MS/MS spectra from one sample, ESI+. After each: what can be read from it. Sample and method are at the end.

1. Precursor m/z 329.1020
m/z 109.1012, intensità 54
m/z 116.0621, intensità 80
m/z 117.0700, intensità 61 [C9H9+]
m/z 131.0492, intensità 82 [C9H7O+]
m/z 135.0441, intensità 84 [C8H7O2+]
m/z 145.0649, intensità 55 [C10H9O+]
m/z 189.1638, intensità 74
m/z 203.0340, intensità 127 [C11H7O4+]
m/z 217.0495, intensità 61 [C12H9O4+]
m/z 218.0574, intensità 999 [C12H10O4+•]
m/z 219.0608, intensità 59
m/z 236.0679, intensità 319 [C12H12O5+•]
m/z 329.1018, intensità 83 [C18H17O6+ precursor]
Best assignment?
Tentative composition C18H17O6+. Elutes at 4.5 min.

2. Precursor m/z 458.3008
m/z 114.0894, intensità 152
m/z 149.1304, intensità 79
m/z 157.1336, intensità 62 [C8H17N2O+]
m/z 169.1336, intensità 69 [C9H17N2O+]
m/z 215.0817, intensità 88 [C12H11N2O2+]
m/z 254.1866, intensità 49 [C13H24N3O2+]
m/z 283.1440, intensità 168 [C17H19N2O2+]
m/z 298.1804, intensità 65 [C19H24NO2+]
m/z 318.1700, intensità 44 [C18H24NO4+]
m/z 327.2037, intensità 73
m/z 405.2421, intensità 48
m/z 423.2527, intensità 109
m/z 430.3065, intensità 127 [C25H40N3O3+ (loss of CO)]
m/z 440.2910, intensità 999 [C26H38N3O3+ (loss of H2O)]
m/z 441.2928, intensità 161
m/z 458.3018, intensità 805 [C26H40N3O4+ precursor]
Identity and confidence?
Composition C26H40N3O4+; not identified further. Elutes at 4.5 min.

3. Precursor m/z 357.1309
m/z 58.0654, intensità 8
m/z 190.0633, intensità 15
m/z 196.0946, intensità 156
m/z 197.0980, intensità 6
m/z 202.0840, intensità 20
m/z 295.1304, intensità 12 [C17H20NaO3+ (loss of CH2O3)]
m/z 313.1409, intensità 33 [C17H22NaO4+ (loss of CO2)]
m/z 339.1207, intensità 15 [C18H20NaO5+ (loss of H2O)]
m/z 357.1310, intensità 999 [C18H22NaO6+ precursor]
What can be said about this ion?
C18H22NaO6+; most likely C18H22O6 as [M+Na]+. No structure assigned. Elutes at 4.5 min.
Chance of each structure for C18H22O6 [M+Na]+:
- CC1CCCC(=O)CCC(O)C=Cc2cc(O)cc(O)c2C(=O)O1, p=0.06
- 6'-hydroxypestalotiopsone C, CC(O)CCCCCc1cc(=O)c2c(CC(=O)O)cc(O)cc2o1, p=0.04
- something else, p=0.90

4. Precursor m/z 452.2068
m/z 120.0809, intensità 235 [C8H10N+]
m/z 130.0653, intensità 226 [C9H8N+]
m/z 133.1013, intensità 96 [C10H13+]
m/z 147.1170, intensità 80 [C11H15+]
m/z 172.0758, intensità 106 [C11H10NO+]
m/z 176.0705, intensità 72 [C10H10NO2+]
m/z 189.1276, intensità 88 [C13H17O+]
m/z 216.0656, intensità 83 [C12H10NO3+]
m/z 217.1224, intensità 169 [C14H17O2+]
m/z 218.0813, intensità 136 [C12H12NO3+]
m/z 233.1174, intensità 272 [C14H17O3+]
m/z 246.0763, intensità 450 [C13H12NO4+]
m/z 262.0712, intensità 109 [C13H12NO5+]
m/z 286.0717, intensità 82 [C15H12NO5+]
m/z 392.1493, intensità 311 [C23H22NO5+ (loss of C3H8O)]
m/z 434.1963, intensità 498 [C26H28NO5+ (loss of H2O)]
m/z 435.1995, intensità 77
m/z 452.2068, intensità 999 [C26H30NO6+ precursor]
Best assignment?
Composition C26H30NO6+; not identified further. Elutes at 4.7 min.

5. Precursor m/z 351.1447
m/z 93.0699, intensità 157 [C7H9+]
m/z 107.0492, intensità 272 [C7H7O+]
m/z 121.0649, intensità 367 [C8H9O+]
m/z 133.1012, intensità 187 [C10H13+]
m/z 137.0234, intensità 203 [C7H5O3+]
m/z 147.0805, intensità 211 [C10H11O+]
m/z 161.0962, intensità 157 [C11H13O+]
m/z 191.0704, intensità 203 [C11H11O3+]
m/z 197.0447, intensità 194 [C9H9O5+]
m/z 199.1119, intensità 169 [C14H15O+]
m/z 201.1275, intensità 456 [C14H17O+]
m/z 243.1380, intensità 556 [C16H19O2+]
m/z 268.1051, intensità 144
m/z 269.1176, intensità 190 [C17H17O3+ (loss of CH6O4)]
m/z 287.1280, intensità 679 [C17H19O4+ (loss of CH2O2 + H2O)]
m/z 305.1376, intensità 186 [C17H21O5+ (loss of CH2O2)]
m/z 315.1229, intensità 604 [C18H19O5+ (loss of 2 H2O)]
m/z 333.1333, intensità 999 [C18H21O6+ (loss of H2O)]
Identity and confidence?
C18H23O7+; most likely C18H22O7 as [M+H]+. No structure assigned. Elutes at 4.7 min.

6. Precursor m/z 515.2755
m/z 70.0652, intensità 112 [C4H8N+]
m/z 84.0808, intensità 65 [C5H10N+]
m/z 116.0707, intensità 97 [C5H10NO2+]
m/z 133.1013, intensità 45 [C10H13+]
m/z 138.0914, intensità 213 [C8H12NO+]
m/z 156.1020, intensità 51 [C8H14NO2+]
m/z 166.0863, intensità 122 [C9H12NO2+]
m/z 182.0811, intensità 49 [C9H12NO3+]
m/z 217.1225, intensità 46 [C14H17O2+]
m/z 233.1172, intensità 49 [C14H17O3+]
m/z 252.0868, intensità 68 [C12H14NO5+]
m/z 281.1497, intensità 220 [C14H21N2O4+]
m/z 312.1595, intensità 127 [C19H22NO3+]
m/z 354.2064, intensità 229 [C22H28NO3+]
m/z 372.2167, intensità 218 [C22H30NO4+]
m/z 400.2115, intensità 50 [C23H30NO5+]
m/z 497.2653, intensità 119 [C28H37N2O6+ (loss of H2O)]
m/z 515.2755, intensità 999 [C28H39N2O7+ precursor]
Best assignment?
Precursor ion composition C28H39N2O7+; no structure assigned. Elutes at 4.7 min.

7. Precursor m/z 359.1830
m/z 111.0441, intensità 412 [C6H7O2+]
m/z 147.1169, intensità 46 [C11H15+]
m/z 192.0600, intensità 57
m/z 259.1695, intensità 50 [C17H23O2+]
m/z 277.1799, intensità 111 [C17H25O3+ (loss of C2H3NaO2)]
m/z 299.1617, intensità 999 [C17H24NaO3+ (loss of C2H4O2)]
m/z 300.1651, intensità 114
m/z 359.1834, intensità 661 [C19H28NaO5+ precursor]
Annotation?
C19H28NaO5+; most likely C19H28O5 as [M+Na]+. No structure assigned. Elutes at 4.7 min.
Chance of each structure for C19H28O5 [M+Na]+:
- C=C(C)C1CCC(C)C(=O)C1C(CCC=CC(=O)OC)OC(C)=O, p=0.18
- something else, p=0.82

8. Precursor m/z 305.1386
m/z 58.0655, intensità 243
m/z 83.0128, intensità 172 [C4H3O2+]
m/z 113.0598, intensità 412 [C6H9O2+]
m/z 119.0856, intensità 336 [C9H11+]
m/z 125.0234, intensità 999 [C6H5O3+]
m/z 133.1013, intensità 170 [C10H13+]
m/z 134.0965, intensità 347
m/z 135.1168, intensità 186 [C10H15+]
m/z 138.0187, intensità 149
m/z 147.1169, intensità 162 [C11H15+]
m/z 153.0547, intensità 181 [C8H9O3+]
m/z 165.0547, intensità 215 [C9H9O3+]
m/z 203.1065, intensità 202 [C13H15O2+]
m/z 233.1173, intensità 457 [C14H17O3+ (loss of C3H4O2)]
m/z 259.1331, intensità 555 [C16H19O3+ (loss of CH2O2)]
m/z 263.1643, intensità 161
m/z 287.1279, intensità 459 [C17H19O4+ (loss of H2O)]
m/z 287.1689, intensità 183
Annotation?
Composition C17H21O5+; not identified further. Elutes at 4.7 min.

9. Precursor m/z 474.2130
m/z 82.0652, intensità 144 [C5H8N+]
m/z 136.0758, intensità 136 [C8H10NO+]
m/z 164.0707, intensità 95 [C9H10NO2+]
m/z 180.0656, intensità 142 [C9H10NO3+]
m/z 198.0763, intensità 120 [C9H12NO4+]
m/z 208.0605, intensità 95 [C10H10NO4+]
m/z 226.0711, intensità 296 [C10H12NO5+]
m/z 233.1173, intensità 362 [C14H17O3+]
m/z 242.0659, intensità 89 [C10H12NO6+]
m/z 307.1051, intensità 74
m/z 310.1439, intensità 162 [C19H20NO3+]
m/z 352.1910, intensità 92 [C22H26NO3+]
m/z 372.1440, intensità 279 [C20H22NO6+]
m/z 378.0507, intensità 142
m/z 414.1910, intensità 999 [C23H28NO6+ (loss of C2H4O2)]
m/z 415.1941, intensità 158
m/z 434.1132, intensità 141
m/z 474.2101, intensità 291 [C25H32NO8+ precursor]
What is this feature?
Composition C25H32NO8+; not identified further. Elutes at 4.8 min.

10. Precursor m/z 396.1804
m/z 120.0444, intensità 78 [C7H6NO+]
m/z 133.1013, intensità 78 [C10H13+]
m/z 147.1168, intensità 62 [C11H15+]
m/z 162.0550, intensità 204 [C9H8NO2+]
m/z 188.0342, intensità 59 [C10H6NO3+]
m/z 189.1275, intensità 67 [C13H17O+]
m/z 190.0499, intensità 500 [C10H8NO3+]
m/z 199.1118, intensità 47 [C14H15O+]
m/z 206.0448, intensità 307 [C10H8NO4+]
m/z 217.1223, intensità 118 [C14H17O2+]
m/z 230.0448, intensità 100 [C12H8NO4+]
m/z 233.1172, intensità 181 [C14H17O3+]
m/z 271.0842, intensità 57 [C15H13NO4+•]
m/z 336.1229, intensità 393 [C20H18NO4+ (loss of C3H8O)]
m/z 337.1268, intensità 59
m/z 378.1698, intensità 442 [C23H24NO4+ (loss of H2O)]
m/z 379.1730, intensità 68
m/z 396.1805, intensità 999 [C23H26NO5+ precursor]
Best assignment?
C23H26NO5+; most likely C23H25NO5 as [M+H]+. No structure assigned. Elutes at 4.8 min.

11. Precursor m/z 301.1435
m/z 79.0542, intensità 174 [C6H7+]
m/z 81.0699, intensità 76 [C6H9+]
m/z 91.0542, intensità 72 [C7H7+]
m/z 105.0699, intensità 84 [C8H9+]
m/z 107.0855, intensità 198 [C8H11+]
m/z 127.0390, intensità 57 [C6H7O3+]
m/z 133.1012, intensità 152 [C10H13+]
m/z 153.0182, intensità 168 [C7H5O4+]
m/z 153.0545, intensità 78 [C8H9O3+]
m/z 155.0338, intensità 166 [C7H7O4+]
m/z 181.0495, intensità 760 [C9H9O4+]
m/z 207.0651, intensità 60 [C11H11O4+ (loss of C7H10)]
m/z 220.0729, intensità 51
m/z 221.0806, intensità 75 [C12H13O4+ (loss of C6H8)]
m/z 233.0802, intensità 54 [C13H13O4+ (loss of C5H8)]
m/z 245.0808, intensità 107 [C14H13O4+ (loss of C4H8)]
m/z 246.0884, intensità 232 [C14H14O4+•]
m/z 301.1432, intensità 999 [C18H21O4+ precursor]
Which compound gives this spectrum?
Composition C18H21O4+; not identified further. Elutes at 4.9 min.

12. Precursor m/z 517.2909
m/z 86.0964, intensità 50 [C5H12N+]
m/z 124.0757, intensità 91 [C7H10NO+]
m/z 133.1012, intensità 48 [C10H13+]
m/z 152.0706, intensità 62 [C8H10NO2+]
m/z 217.1222, intensità 71 [C14H17O2+]
m/z 233.1179, intensità 76 [C14H17O3+]
m/z 237.1597, intensità 119 [C13H21N2O2+]
m/z 238.0708, intensità 49 [C11H12NO5+]
m/z 241.1546, intensità 96 [C12H21N2O3+]
m/z 265.1547, intensità 129 [C14H21N2O3+]
m/z 283.1652, intensità 129 [C14H23N2O4+]
m/z 298.1437, intensità 117 [C18H20NO3+]
m/z 311.1599, intensità 59 [C15H23N2O5+]
m/z 340.1904, intensità 148 [C21H26NO3+]
m/z 358.2014, intensità 81 [C21H28NO4+]
m/z 457.2328, intensità 51 [C25H33N2O6+ (loss of C3H8O)]
m/z 499.2802, intensità 202 [C28H39N2O6+ (loss of H2O)]
m/z 517.2907, intensità 999 [C28H41N2O7+ precursor]
What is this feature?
C28H41N2O7+; most likely C28H40N2O7 as [M+H]+. No structure assigned. Elutes at 4.9 min.

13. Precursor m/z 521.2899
m/z 67.0544, intensità 50 [C5H7+]
m/z 81.0700, intensità 66 [C6H9+]
m/z 91.0543, intensità 51 [C7H7+]
m/z 95.0492, intensità 229 [C6H7O+]
m/z 105.0700, intensità 261 [C8H9+]
m/z 119.0856, intensità 42 [C9H11+]
m/z 147.1169, intensità 557 [C11H15+]
m/z 165.1275, intensità 68 [C11H17O+]
m/z 175.1118, intensità 312 [C12H15O+]
m/z 191.1067, intensità 46 [C12H15O2+]
m/z 287.1642, intensità 264 [C18H23O3+]
m/z 313.1435, intensità 485 [C19H21O4+]
m/z 314.1469, intensità 53
m/z 329.1747, intensità 999 [C20H25O4+]
m/z 330.1781, intensità 117
m/z 355.1539, intensità 222 [C21H23O5+]
m/z 503.2793, intensità 78 [C32H39O5+ (loss of H2O)]
m/z 521.2904, intensità 150 [C32H41O6+ precursor]
Best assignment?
Tentative composition C32H41O6+. Elutes at 4.9 min.

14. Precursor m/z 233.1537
m/z 85.0285, intensità 999 [C4H5O2+]
m/z 147.1170, intensità 84 [C11H15+ (loss of C4H6O2)]
m/z 149.1326, intensità 597 [C11H17+ (loss of C4H4O2)]
m/z 153.0184, intensità 47
m/z 173.1327, intensità 41 [C13H17+ (loss of C2H4O2)]
m/z 175.1119, intensità 45 [C12H15O+ (loss of C3H6O)]
m/z 177.0913, intensità 46 [C11H13O2+ (loss of C4H8)]
m/z 189.1276, intensità 60 [C13H17O+ (loss of C2H4O)]
m/z 191.0702, intensità 42
m/z 197.1327, intensità 42 [C15H17+ (loss of 2 H2O)]
m/z 205.0857, intensità 58
m/z 233.1530, intensità 213 [C15H21O2+ precursor]
Identity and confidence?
Composition C15H21O2+; not identified further. Elutes at 5.0 min.

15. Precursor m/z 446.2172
m/z 152.0707, intensità 288 [C8H10NO2+]
m/z 170.0812, intensità 146 [C8H12NO3+]
m/z 180.0656, intensità 145 [C9H10NO3+]
m/z 196.0605, intensità 43 [C9H10NO4+]
m/z 198.0762, intensità 351 [C9H12NO4+]
m/z 214.0712, intensità 63 [C9H12NO5+]
m/z 217.1222, intensità 46 [C14H17O2+]
m/z 233.1173, intensità 244 [C14H17O3+]
m/z 279.1102, intensità 80
m/z 281.0809, intensità 61
m/z 287.1279, intensità 72 [C17H19O4+]
m/z 309.1121, intensità 100
m/z 344.1492, intensità 286 [C19H22NO5+]
m/z 358.2018, intensità 44 [C21H28NO4+ (loss of C3H4O3)]
m/z 386.1961, intensità 999 [C22H28NO5+ (loss of C2H4O2)]
m/z 387.1995, intensità 132
m/z 390.0717, intensità 76
m/z 446.2171, intensità 339 [C24H32NO7+ precursor]
What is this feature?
Composition C24H32NO7+; not identified further. Elutes at 5.1 min.

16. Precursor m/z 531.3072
m/z 84.0808, intensità 68 [C5H10N+]
m/z 86.0965, intensità 120 [C5H12N+]
m/z 138.0914, intensità 168 [C8H12NO+]
m/z 166.0863, intensità 96 [C9H12NO2+]
m/z 217.1224, intensità 76 [C14H17O2+]
m/z 233.1174, intensità 81 [C14H17O3+]
m/z 251.1756, intensità 136 [C14H23N2O2+]
m/z 252.0867, intensità 70 [C12H14NO5+]
m/z 255.1704, intensità 90 [C13H23N2O3+]
m/z 279.1705, intensità 128 [C15H23N2O3+]
m/z 297.1810, intensità 137 [C15H25N2O4+]
m/z 312.1595, intensità 151 [C19H22NO3+]
m/z 325.1755, intensità 55 [C16H25N2O5+]
m/z 354.2064, intensità 228 [C22H28NO3+]
m/z 372.2170, intensità 144 [C22H30NO4+]
m/z 400.2121, intensità 74 [C23H30NO5+]
m/z 513.2959, intensità 193 [C29H41N2O6+ (loss of H2O)]
m/z 531.3063, intensità 999 [C29H43N2O7+ precursor]
Which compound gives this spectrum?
C29H43N2O7+; most likely C29H42N2O7 as [M+H]+. No structure assigned. Elutes at 5.1 min.

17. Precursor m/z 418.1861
m/z 79.0543, intensità 23 [C6H7+]
m/z 81.0700, intensità 32 [C6H9+]
m/z 93.0700, intensità 42 [C7H9+]
m/z 107.0856, intensità 38 [C8H11+]
m/z 134.0966, intensità 26 [C9H12N+]
m/z 135.1170, intensità 69 [C10H15+]
m/z 147.1169, intensità 36 [C11H15+]
m/z 149.1326, intensità 109 [C11H17+]
m/z 210.1125, intensità 23 [C11H16NO3+]
m/z 222.0400, intensità 33 [C10H8NO5+]
m/z 238.0712, intensità 39 [C11H12NO5+]
m/z 250.0354, intensità 38 [C11H8NO6+]
m/z 363.1113, intensità 27
m/z 372.1805, intensità 148 [C21H26NO5+ (loss of CH2O2)]
m/z 373.1844, intensità 25
m/z 390.1912, intensità 230 [C21H28NO6+ (loss of CO)]
m/z 391.1942, intensità 39
m/z 418.1860, intensità 999 [C22H28NO7+ precursor]
What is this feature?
Composition C22H28NO7+; not identified further. Elutes at 5.2 min.

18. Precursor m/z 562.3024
m/z 70.0653, intensità 799 [C4H8N+]
m/z 72.0809, intensità 111 [C4H10N+]
m/z 120.0809, intensità 317 [C8H10N+]
m/z 141.1024, intensità 76 [C7H13N2O+]
m/z 169.0973, intensità 163 [C8H13N2O2+]
m/z 169.1336, intensità 999 [C9H17N2O+]
m/z 197.1287, intensità 504 [C10H17N2O2+]
m/z 243.1494, intensità 65 [C15H19N2O+]
m/z 267.1493, intensità 142 [C17H19N2O+]
m/z 268.1673, intensità 62
m/z 295.1441, intensità 124 [C18H19N2O2+]
m/z 344.1968, intensità 174 [C19H26N3O3+]
m/z 366.1811, intensità 71 [C21H24N3O3+]
m/z 387.2390, intensità 82 [C21H31N4O3+]
m/z 415.2342, intensità 127 [C22H31N4O4+]
m/z 420.2283, intensità 90 [C25H30N3O3+]
m/z 534.3079, intensità 175 [C30H40N5O4+ (loss of CO)]
m/z 562.3021, intensità 201 [C31H40N5O5+ precursor]
Identity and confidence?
C31H40N5O5+; most likely C31H39N5O5 as [M+H]+. No structure assigned. Elutes at 5.2 min.
Chance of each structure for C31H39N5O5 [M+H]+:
- CC1NC(=O)C(Cc2ccccc2)NC(=O)C(Cc2ccccc2)NC(=O)C(C(C)C)NC(=O)C2CCCN2C1=O (in silico), p=0.14
- something else, p=0.86

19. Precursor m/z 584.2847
m/z 262.1533, intensità 5 [C12H21N3NaO2+]
m/z 297.1227, intensità 10 [C17H17N2O3+]
m/z 298.1276, intensità 6 [C13H17N5NaO2+]
m/z 338.1840, intensità 13 [C18H25N3NaO2+]
m/z 409.2211, intensità 19 [C21H30N4NaO3+]
m/z 485.2524, intensità 60 [C27H34N4NaO3+ (loss of C4H5NO2)]
m/z 486.2555, intensità 12
m/z 512.2640, intensità 9 [C28H35N5NaO3+ (loss of C3H4O2)]
m/z 513.2497, intensità 6 [C30H33N4O4+ (loss of CH6NNaO)]
m/z 556.2893, intensità 119 [C30H39N5NaO4+ (loss of CO)]
m/z 557.2914, intensità 23
m/z 584.2843, intensità 999 [C31H39N5NaO5+ precursor]
Best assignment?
C31H39N5NaO5+; most likely C31H39N5O5 as [M+Na]+. No structure assigned. Class: Carboxylic acids and derivatives. Elutes at 5.2 min.

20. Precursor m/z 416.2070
m/z 58.0654, intensità 23 [C3H8N+]
m/z 81.0699, intensità 22 [C6H9+]
m/z 82.0651, intensità 21 [C5H8N+]
m/z 120.0655, intensità 25 [C4H10NO3+]
m/z 135.1169, intensità 23 [C10H15+]
m/z 136.0758, intensità 87 [C8H10NO+]
m/z 149.1326, intensità 24 [C11H17+]
m/z 154.0863, intensità 26 [C8H12NO2+]
m/z 164.0706, intensità 21 [C9H10NO2+]
m/z 198.0762, intensità 41 [C9H12NO4+]
m/z 201.1274, intensità 26 [C14H17O+]
m/z 219.1379, intensità 27 [C14H19O2+]
m/z 220.0970, intensità 38 [C12H14NO3+]
m/z 232.0968, intensità 32 [C13H14NO3+]
m/z 271.2059, intensità 36 [C19H27O+]
m/z 354.2064, intensità 140 [C22H28NO3+ (loss of CH2O3)]
m/z 372.2168, intensità 56 [C22H30NO4+ (loss of CO2)]
m/z 416.2064, intensità 999 [C23H30NO6+ precursor]
Best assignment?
Tentative composition C23H30NO6+. Elutes at 5.3 min.

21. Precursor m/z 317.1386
m/z 81.0699, intensità 23 [C6H9+]
m/z 91.0542, intensità 24 [C7H7+]
m/z 105.0700, intensità 33 [C8H9+]
m/z 131.0856, intensità 33 [C10H11+]
m/z 133.1013, intensità 251 [C10H13+]
m/z 153.0182, intensità 42 [C7H5O4+]
m/z 167.0340, intensità 49 [C8H7O4+]
m/z 168.0289, intensità 41
m/z 171.0289, intensità 53 [C7H7O5+]
m/z 179.0339, intensità 43 [C9H7O4+]
m/z 197.0446, intensità 49 [C9H9O5+]
m/z 205.0496, intensità 140 [C11H9O4+]
m/z 223.0602, intensità 67 [C11H11O5+ (loss of C7H10)]
m/z 255.1381, intensità 32 [C17H19O2+ (loss of CH2O3)]
m/z 274.1803, intensità 32
m/z 281.1174, intensità 51 [C18H17O3+ (loss of 2 H2O)]
m/z 299.1276, intensità 194 [C18H19O4+ (loss of H2O)]
m/z 317.1382, intensità 999 [C18H21O5+ precursor]
What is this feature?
Composition C18H21O5+; not identified further. Elutes at 5.4 min.

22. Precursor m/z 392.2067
m/z 149.0234, intensità 140 [C8H5O3+]
m/z 149.1326, intensità 43 [C11H17+]
m/z 235.0604, intensità 71 [C12H11O5+]
m/z 278.9826, intensità 57
m/z 293.9935, intensità 48
m/z 336.0040, intensità 231
m/z 339.1590, intensità 180 [C21H23O4+ (loss of 2 H2O + NH3)]
m/z 345.0167, intensità 145
m/z 350.0556, intensità 57
m/z 351.1581, intensità 126
m/z 351.6605, intensità 48
m/z 357.1695, intensità 999 [C21H25O5+ (loss of H2O + NH3)]
m/z 358.1731, intensità 142
m/z 360.1641, intensità 102
m/z 374.0559, intensità 56
m/z 375.1802, intensità 231 [C21H27O6+ (loss of NH3)]
Annotation?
C21H30NO6+; most likely C21H26O6 as [M+NH4]+. No structure assigned. Elutes at 5.5 min.

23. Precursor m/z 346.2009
m/z 81.0690, intensità 15 [C6H9+]
m/z 93.0699, intensità 23 [C7H9+]
m/z 107.0856, intensità 19 [C8H11+]
m/z 109.1012, intensità 26 [C8H13+]
m/z 135.1169, intensità 28 [C10H15+]
m/z 149.1326, intensità 38 [C11H17+]
m/z 166.0499, intensità 25 [C8H8NO3+]
m/z 168.0292, intensità 14 [C7H6NO4+]
m/z 177.0910, intensità 16 [C11H13O2+]
m/z 178.0500, intensità 18 [C9H8NO3+]
m/z 196.0607, intensità 36 [C9H10NO4+]
m/z 224.0917, intensità 19 [C11H14NO4+]
m/z 291.1460, intensità 12
m/z 318.2060, intensità 129 [C19H28NO3+ (loss of CO)]
m/z 319.2097, intensità 15
m/z 327.1589, intensità 27
m/z 328.1910, intensità 20 [C20H26NO3+ (loss of H2O)]
m/z 346.2012, intensità 999 [C20H28NO4+ precursor]
Which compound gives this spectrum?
Composition C20H28NO4+; not identified further. Elutes at 5.5 min.

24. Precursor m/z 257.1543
m/z 67.0544, intensità 201 [C5H7+]
m/z 79.0543, intensità 437 [C6H7+]
m/z 81.0699, intensità 55 [C6H9+]
m/z 95.0491, intensità 154 [C6H7O+]
m/z 150.0676, intensità 73 [C9H10O2+•]
m/z 155.0855, intensità 65 [C12H11+]
m/z 161.0961, intensità 76 [C11H13O+ (loss of C6H8O)]
m/z 173.0961, intensità 91 [C12H13O+ (loss of C5H8O)]
m/z 175.1118, intensità 57 [C12H15O+ (loss of C5H6O)]
m/z 177.0910, intensità 242 [C11H13O2+ (loss of C6H8)]
m/z 178.0988, intensità 270 [C11H14O2+•]
m/z 179.1066, intensità 128 [C11H15O2+ (loss of C6H6)]
m/z 187.1118, intensità 140 [C13H15O+ (loss of C4H6O)]
m/z 189.0910, intensità 83 [C12H13O2+ (loss of C5H8)]
m/z 197.1325, intensità 54 [C15H17+ (loss of C2H4O2)]
m/z 225.1274, intensità 124 [C16H17O+ (loss of CH4O)]
m/z 229.1586, intensità 197 [C16H21O+ (loss of CO)]
m/z 257.1536, intensità 999 [C17H21O2+ precursor]
Best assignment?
Composition C17H21O2+; not identified further. Elutes at 5.6 min.

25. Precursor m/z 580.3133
m/z 70.0653, intensità 999 [C4H8N+]
m/z 119.0855, intensità 70 [C9H11+]
m/z 120.0809, intensità 175 [C8H10N+]
m/z 169.1337, intensità 838 [C9H17N2O+]
m/z 174.1279, intensità 82 [C12H16N+]
m/z 195.1496, intensità 79 [C11H19N2O+]
m/z 197.1288, intensità 273 [C10H17N2O2+]
m/z 299.1389, intensità 119 [C17H19N2O3+]
m/z 317.1497, intensità 325 [C17H21N2O4+]
m/z 339.1689, intensità 62
m/z 362.2078, intensità 119 [C19H28N3O4+]
m/z 388.2230, intensità 92 [C21H30N3O4+]
m/z 416.2178, intensità 418 [C22H30N3O5+]
m/z 421.2153, intensità 93
m/z 535.2918, intensità 200 [C30H39N4O5+ (loss of CH3NO)]
m/z 539.2156, intensità 87
m/z 563.2863, intensità 271 [C31H39N4O6+ (loss of NH3)]
m/z 580.3168, intensità 97 [C31H42N5O6+ precursor]
Identity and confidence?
C31H42N5O6+; most likely C31H38N4O6 as [M+NH4]+. No structure assigned. Class: Peptidomimetics. Elutes at 5.8 min.
Chance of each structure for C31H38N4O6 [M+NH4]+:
- CC1NC(=O)C(Cc2ccccc2)OC(=O)C(Cc2ccccc2)NC(=O)C(C(C)C)NC(=O)C2CCCN2C1=O (in silico), p=0.16
- something else, p=0.84

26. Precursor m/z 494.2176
m/z 120.0809, intensità 219 [C8H10N+]
m/z 130.0653, intensità 192 [C9H8N+]
m/z 172.0758, intensità 76 [C11H10NO+]
m/z 176.0706, intensità 59 [C10H10NO2+]
m/z 189.1277, intensità 56 [C13H17O+]
m/z 200.0707, intensità 60 [C12H10NO2+]
m/z 216.0656, intensità 91 [C12H10NO3+]
m/z 217.1224, intensità 75 [C14H17O2+]
m/z 218.0812, intensità 93 [C12H12NO3+]
m/z 233.1174, intensità 359 [C14H17O3+]
m/z 246.0763, intensità 459 [C13H12NO4+]
m/z 262.0713, intensità 92 [C13H12NO5+]
m/z 327.1102, intensità 118 [C18H17NO5+•]
m/z 346.1436, intensità 62 [C22H20NO3+]
m/z 392.1494, intensità 403 [C23H22NO5+]
m/z 434.1963, intensità 999 [C26H28NO5+ (loss of C2H4O2)]
m/z 435.1996, intensità 149
m/z 494.2159, intensità 189 [C28H32NO7+ precursor]
What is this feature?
Composition C28H32NO7+; not identified further. Elutes at 5.8 min.

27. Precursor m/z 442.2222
m/z 81.0699, intensità 118 [C6H9+]
m/z 91.0542, intensità 81 [C7H7+]
m/z 105.0700, intensità 328 [C8H9+]
m/z 107.0856, intensità 65 [C8H11+]
m/z 119.0856, intensità 80 [C9H11+]
m/z 147.1169, intensità 955 [C11H15+]
m/z 148.1203, intensità 60
m/z 165.1275, intensità 63 [C11H17O+]
m/z 175.1119, intensità 170 [C12H15O+]
m/z 208.0969, intensità 598 [C11H14NO3+]
m/z 217.1226, intensità 72 [C14H17O2+]
m/z 234.0761, intensità 323 [C12H12NO4+]
m/z 250.1074, intensità 99 [C13H16NO4+]
m/z 252.0867, intensità 578 [C12H14NO5+]
m/z 276.0868, intensità 224 [C14H14NO5+]
m/z 302.1748, intensità 110 [C18H24NO3+]
m/z 424.2114, intensità 116 [C25H30NO5+ (loss of H2O)]
m/z 442.2221, intensità 999 [C25H32NO6+ precursor]
Best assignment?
Composition C25H32NO6+; not identified further. Elutes at 5.8 min.

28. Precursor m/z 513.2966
m/z 286.1803, intensità 56 [C18H24NO2+]
m/z 304.1906, intensità 999 [C18H26NO3+]
m/z 305.1940, intensità 105
m/z 316.1905, intensità 116 [C19H26NO3+]
m/z 346.2012, intensità 110 [C20H28NO4+]
m/z 471.2852, intensità 204 [C27H39N2O5+ (loss of C2H2O)]
m/z 495.2856, intensità 127 [C29H39N2O5+ (loss of H2O)]
m/z 513.2953, intensità 125 [C29H41N2O6+ precursor]
Best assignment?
Composition C29H41N2O6+; not identified further. Elutes at 5.9 min.

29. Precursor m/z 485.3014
m/z 318.2062, intensità 999 [C19H28NO3+]
m/z 319.2095, intensità 114
m/z 330.2061, intensità 386 [C20H28NO3+]
m/z 331.2095, intensità 47
m/z 485.3001, intensità 757 [C28H41N2O5+ precursor]
What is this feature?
C28H41N2O5+; most likely C28H40N2O5 as [M+H]+. No structure assigned. Elutes at 5.9 min.
Chance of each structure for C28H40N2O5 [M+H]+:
- CCC1CN2CCc3cc(OC)c(OC)c(O)c3C2CC1CC1NCCC2CC(=O)C(OC)=CC21 (in silico), p=0.08
- CCC1CN2CCc3c(cc(OC)c(OC)c3O)C2CC1CC1NCCC2CC(=O)C(OC)=CC21 (in silico), p=0.06
- something else, p=0.86

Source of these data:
Source: Alternaria
MS platform: Q Exactive
Study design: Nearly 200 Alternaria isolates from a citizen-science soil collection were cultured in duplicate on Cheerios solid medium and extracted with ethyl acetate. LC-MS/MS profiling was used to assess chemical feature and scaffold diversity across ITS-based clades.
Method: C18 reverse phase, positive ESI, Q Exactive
Extract: ethyl acetate
Time: 3 weeks
Material: fungal culture extract
Project: Chemical and Genetic Fungal Diversity
